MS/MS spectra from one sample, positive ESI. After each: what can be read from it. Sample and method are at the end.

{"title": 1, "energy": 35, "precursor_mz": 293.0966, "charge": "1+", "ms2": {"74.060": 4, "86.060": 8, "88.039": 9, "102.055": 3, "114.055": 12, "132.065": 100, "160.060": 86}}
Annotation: Level 2: EDTA | C10H16N2O8 | [M+H]+ | O=C(O)CN(CCN(CC(=O)O)CC(=O)O)CC(=O)O. Class: Carboxylic acids and derivatives. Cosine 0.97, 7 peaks. tR 8.6 min.
Assigned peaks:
- 74.060 C3H8NO+
- 86.060 C4H8NO+
- 88.039 C3H6NO2+
- 102.055 C4H8NO2+ (loss of C6H9NO6)
- 114.055 C5H8NO2+ (loss of C5H9NO6)
- 132.065 C5H10NO3+ (loss of C5H7NO5)
- 160.060 C6H10NO4+ (loss of C4H7NO4)

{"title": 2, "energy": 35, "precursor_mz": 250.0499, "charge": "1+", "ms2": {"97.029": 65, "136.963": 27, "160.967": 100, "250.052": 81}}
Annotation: Composition C7H17KNO4S+; not identified further. This ion alone may not settle the call. tR 9.2 min.
Assigned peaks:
- 97.029 C5H5O2+ (loss of C2H12KNO2S)
- 136.963 C4H2KO3+ (loss of C3H15NOS)
- 160.967 C3H6KO3S+ (loss of C4H11NO)
- 250.052 precursor

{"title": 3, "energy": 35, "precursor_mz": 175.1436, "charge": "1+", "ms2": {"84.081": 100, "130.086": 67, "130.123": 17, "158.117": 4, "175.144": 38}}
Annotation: Likely formula C8H18N2O2 ([M+H]+, ion C8H19N2O2+). Class: Carboxylic acids and derivatives. tR 10.0 min.
Possible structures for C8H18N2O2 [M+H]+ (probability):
- N6,N6-Dimethyllysine, CN(C)CCCCC(N)C(=O)O, p=0.38
- 2-amino-6-(ethylamino)hexanoic acid, CCNCCCCC(N)C(=O)O, p=0.05
- something else, p=0.57
Assigned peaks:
- 84.081 C5H10N+ (loss of C3H9NO2)
- 130.086 C6H12NO2+ (loss of C2H7N)
- 130.123 C7H16NO+ (loss of CH3NO)
- 158.117 C8H16NO2+ (loss of NH3)
- 175.144 precursor

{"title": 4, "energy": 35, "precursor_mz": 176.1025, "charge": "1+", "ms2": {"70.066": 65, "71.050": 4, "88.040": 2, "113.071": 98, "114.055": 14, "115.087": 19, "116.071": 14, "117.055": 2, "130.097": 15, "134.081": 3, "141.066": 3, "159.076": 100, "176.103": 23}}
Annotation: C6H13N3O3, seen as [M+H]+. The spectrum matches Citrulline, NC(CCCNC(N)=O)C(=O)O (MSI level 2). (Organic acids and derivatives / Carboxylic acids and derivatives). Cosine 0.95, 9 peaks. tR 7.8 min.
Assigned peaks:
- 70.066 C4H8N+ (loss of C2H6N2O3)
- 113.071 C5H9N2O+ (loss of CH5NO2)
- 114.055 C5H8NO2+ (loss of CH6N2O)
- 115.087 C5H11N2O+ (loss of CH3NO2)
- 116.071 C5H10NO2+ (loss of CH4N2O)
- 130.097 C5H12N3O+ (loss of CH2O2)
- 141.066 C6H9N2O2+ (loss of H2O + NH3)
- 159.076 C6H11N2O3+ (loss of NH3)
- 176.103 precursor

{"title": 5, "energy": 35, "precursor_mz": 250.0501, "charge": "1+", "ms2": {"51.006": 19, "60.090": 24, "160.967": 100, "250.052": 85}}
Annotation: Composition C7H17KNO4S+; not identified further. This ion alone may not settle the call. tR 9.9 min.
Assigned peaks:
- 160.967 C3H6KO3S+ (loss of C4H11NO)
- 250.052 precursor

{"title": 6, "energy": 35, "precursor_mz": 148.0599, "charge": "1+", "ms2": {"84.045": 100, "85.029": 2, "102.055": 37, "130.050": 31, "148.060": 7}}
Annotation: Best structure, with high confidence: glutamic acid, NC(CCC(=O)O)C(=O)O (C5H9NO4, [M+H]+). Class: Carboxylic acids and derivatives. tR 7.5 min.
Possible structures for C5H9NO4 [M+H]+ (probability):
- glutamic acid, NC(CCC(=O)O)C(=O)O, p=0.94
- something else, p=0.06
Assigned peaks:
- 84.045 C4H6NO+ (loss of CH2O2 + H2O)
- 102.055 C4H8NO2+ (loss of CH2O2)
- 130.050 C5H8NO3+ (loss of H2O)
- 148.060 precursor

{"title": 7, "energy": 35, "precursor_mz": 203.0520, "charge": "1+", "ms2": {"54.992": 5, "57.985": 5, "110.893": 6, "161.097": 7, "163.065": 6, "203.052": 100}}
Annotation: No confident match or formula. tR 8.7 min.

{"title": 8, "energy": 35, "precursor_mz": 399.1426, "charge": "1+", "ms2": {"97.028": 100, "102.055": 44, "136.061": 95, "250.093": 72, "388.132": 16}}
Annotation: Composition C15H23N6O5S+; not identified further. Class: 5'-deoxyribonucleosides. tR 10.3 min.
Assigned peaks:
- 97.028 C5H5O2+
- 102.055 C4H8NO2+
- 136.061 C5H6N5+
- 250.093 C10H12N5O3+ (loss of C5H11NO2S)

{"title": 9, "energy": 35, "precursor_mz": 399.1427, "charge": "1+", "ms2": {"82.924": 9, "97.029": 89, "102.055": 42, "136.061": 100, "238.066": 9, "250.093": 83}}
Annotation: Composition C15H23N6O5S+; not identified further. Class: 5'-deoxyribonucleosides. tR 9.7 min.
Assigned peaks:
- 97.029 C5H5O2+
- 102.055 C4H8NO2+
- 136.061 C5H6N5+
- 250.093 C10H12N5O3+ (loss of C5H11NO2S)

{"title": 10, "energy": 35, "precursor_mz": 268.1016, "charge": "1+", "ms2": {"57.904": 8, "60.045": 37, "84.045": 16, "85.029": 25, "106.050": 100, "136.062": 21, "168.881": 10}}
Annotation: Likely formula C9H17NO8 ([M+H]+, ion C9H18NO8+). tR 8.3 min.
Possible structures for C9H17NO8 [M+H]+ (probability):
- O-(alpha-mannosyl)-serine, NC(COC1OC(CO)C(O)C(O)C1O)C(=O)O, p=0.14
- O=C(O)C(CO)NC1OC(CO)C(O)C(O)C1O, p=0.14
- something else, p=0.72
Assigned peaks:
- 60.045 C2H6NO+
- 84.045 C4H6NO+ (loss of C5H12O7)
- 85.029 C4H5O2+ (loss of C5H13NO6)
- 106.050 C3H8NO3+ (loss of C6H10O5)

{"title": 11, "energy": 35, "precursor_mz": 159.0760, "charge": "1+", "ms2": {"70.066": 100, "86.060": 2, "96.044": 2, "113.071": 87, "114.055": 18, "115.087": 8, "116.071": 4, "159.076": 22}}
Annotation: Composition C6H11N2O3+; not identified further. Class: Carboxylic acids and derivatives. tR 7.7 min.
Assigned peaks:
- 70.066 C4H8N+ (loss of C2H3NO3)
- 113.071 C5H9N2O+ (loss of CH2O2)
- 114.055 C5H8NO2+ (loss of CH3NO)
- 115.087 C5H11N2O+ (loss of CO2)
- 159.076 precursor

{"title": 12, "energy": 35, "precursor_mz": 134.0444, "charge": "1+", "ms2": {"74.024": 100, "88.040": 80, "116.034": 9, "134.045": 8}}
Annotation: Best structure, with high confidence: Aspartic acid, NC(CC(=O)O)C(=O)O (C4H7NO4, [M+H]+). Class: Carboxylic acids and derivatives. tR 7.6 min.
Possible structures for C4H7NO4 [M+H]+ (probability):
- Aspartic acid, NC(CC(=O)O)C(=O)O, p=0.97
- something else, p=0.03
Assigned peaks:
- 74.024 C2H4NO2+ (loss of C2H4O2)
- 88.040 C3H6NO2+ (loss of CH2O2)
- 116.034 C4H6NO3+ (loss of H2O)
- 134.045 precursor

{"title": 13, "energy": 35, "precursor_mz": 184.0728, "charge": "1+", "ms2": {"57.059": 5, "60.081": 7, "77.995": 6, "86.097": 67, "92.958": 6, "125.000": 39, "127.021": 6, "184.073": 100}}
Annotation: Best structure, with high confidence: Phosphocholine, C[N+](C)(C)CCOP(=O)([O-])O (C5H15NO4P, [M]+). tR 10.3 min.
Possible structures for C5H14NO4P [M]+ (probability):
- Phosphocholine, C[N+](C)(C)CCOP(=O)([O-])O, p=0.94
- something else, p=0.06
Assigned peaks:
- 60.081 C3H10N+ protonated trimethylamine
- 86.097 C5H12N+ (loss of H3PO4)
- 125.000 C2H6O4P+ (loss of C3H9N)
- 184.073 precursor

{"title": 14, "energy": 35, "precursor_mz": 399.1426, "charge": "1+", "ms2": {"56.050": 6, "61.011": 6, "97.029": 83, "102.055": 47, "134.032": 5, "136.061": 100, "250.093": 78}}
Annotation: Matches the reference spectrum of S-adenosyl-L-methionine. Formula C15H22N6O5S, ion [M+H]+, structure C[S+](CCC(N)C(=O)[O-])CC1OC(n2cnc3c(N)ncnc32)C(O)C1O. (Nucleosides, nucleotides, and analogues / 5-deoxyribonucleosides). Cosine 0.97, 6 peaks. tR 8.5 min.
Assigned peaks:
- 56.050 C3H6N+
- 61.011 C2H5S+
- 97.029 C5H5O2+
- 102.055 C4H8NO2+
- 136.061 C5H6N5+ protonated adenine
- 250.093 C10H12N5O3+ (loss of C5H11NO2S)

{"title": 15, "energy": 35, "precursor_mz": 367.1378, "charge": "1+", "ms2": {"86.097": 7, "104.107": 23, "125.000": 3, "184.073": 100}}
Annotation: Composition C10H29N2O8P2+; not identified further. This ion alone may not settle the call. tR 7.7 min.
Assigned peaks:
- 86.097 C5H12N+
- 104.107 C5H14NO+
- 184.073 C5H15NO4P+ (loss of C5H14NO4P)

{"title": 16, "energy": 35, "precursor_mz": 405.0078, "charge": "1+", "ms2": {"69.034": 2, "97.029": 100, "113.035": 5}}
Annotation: [M+H]+ of C9H14N2O12P2: Uridine 5'-diphosphate, O=c1ccn(C2OC(COP(=O)(O)OP(=O)(O)O)C(O)C2O)c(=O)[nH]1, or an isomer much like it. Class: Pyrimidine nucleotides. tR 9.1 min.
Assigned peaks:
- 97.029 C5H5O2+
- 113.035 C4H5N2O2+

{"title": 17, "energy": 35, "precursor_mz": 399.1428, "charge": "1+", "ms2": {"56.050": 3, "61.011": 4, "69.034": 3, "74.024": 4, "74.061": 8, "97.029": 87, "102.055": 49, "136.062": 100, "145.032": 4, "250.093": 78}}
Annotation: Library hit: S-adenosyl-L-methionine; C15H22N6O5S; [M+H]+; C[S+](CCC(N)C(=O)[O-])CC1OC(n2cnc3c(N)ncnc32)C(O)C1O. Compound class: Nucleosides, nucleotides, and analogues > 5-deoxyribonucleosides. tR 8.1 min.
Assigned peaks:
- 56.050 C3H6N+
- 61.011 C2H5S+
- 69.034 C4H5O+
- 74.024 C2H4NO2+
- 74.061 C3H8NO+
- 97.029 C5H5O2+
- 102.055 C4H8NO2+
- 136.062 C5H6N5+ protonated adenine
- 145.032 C6H9O2S+
- 250.093 C10H12N5O3+ (loss of C5H11NO2S)

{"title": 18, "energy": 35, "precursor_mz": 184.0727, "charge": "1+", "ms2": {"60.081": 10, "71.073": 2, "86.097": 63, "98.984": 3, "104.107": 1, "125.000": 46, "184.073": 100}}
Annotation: Composition C5H15NO4P+; not identified further. tR 7.4 min.
Assigned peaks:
- 60.081 C3H10N+ (loss of C2H5O4P)
- 86.097 C5H12N+ (loss of H3PO4)
- 98.984 H4O4P+ (loss of C5H11N)
- 125.000 C2H6O4P+ (loss of C3H9N)
- 184.073 precursor

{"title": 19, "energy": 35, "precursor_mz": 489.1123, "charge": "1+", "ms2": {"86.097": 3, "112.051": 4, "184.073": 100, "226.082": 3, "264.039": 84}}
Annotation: Putatively Citicoline (C14H26N4O11P2, [M+H]+): c1(N)ccn(C2OC(COP(=O)(O)OP(=O)([O-])OCC[N+](C)(C)C)C(O)C2O)c(=O)n1. (Nucleosides, nucleotides, and analogues > Pyrimidine nucleotides). tR 7.8 min.
Assigned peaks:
- 86.097 C5H12N+
- 112.051 C4H6N3O+
- 184.073 C5H15NO4P+ phosphocholine head group
- 226.082 C9H12N3O4+

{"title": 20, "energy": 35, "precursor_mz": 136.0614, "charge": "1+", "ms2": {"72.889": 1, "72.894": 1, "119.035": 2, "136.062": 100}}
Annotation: Composition C5H6N5+; not identified further. tR 9.5 min.
Assigned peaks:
- 119.035 C5H3N4+ (loss of NH3)
- 136.062 precursor

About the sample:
Sample origin: Mus musculus
Mass spectrometer: Thermo Q Exactive Orbitrap
Run details: material: placenta; genotype: Akita (diabetic dam); method: HILIC, polarity switching, 13C-glucose tracing; chromatography: HILIC; SeQuant ZIC-HILIC (150 x 2.1mm,5um)
Title: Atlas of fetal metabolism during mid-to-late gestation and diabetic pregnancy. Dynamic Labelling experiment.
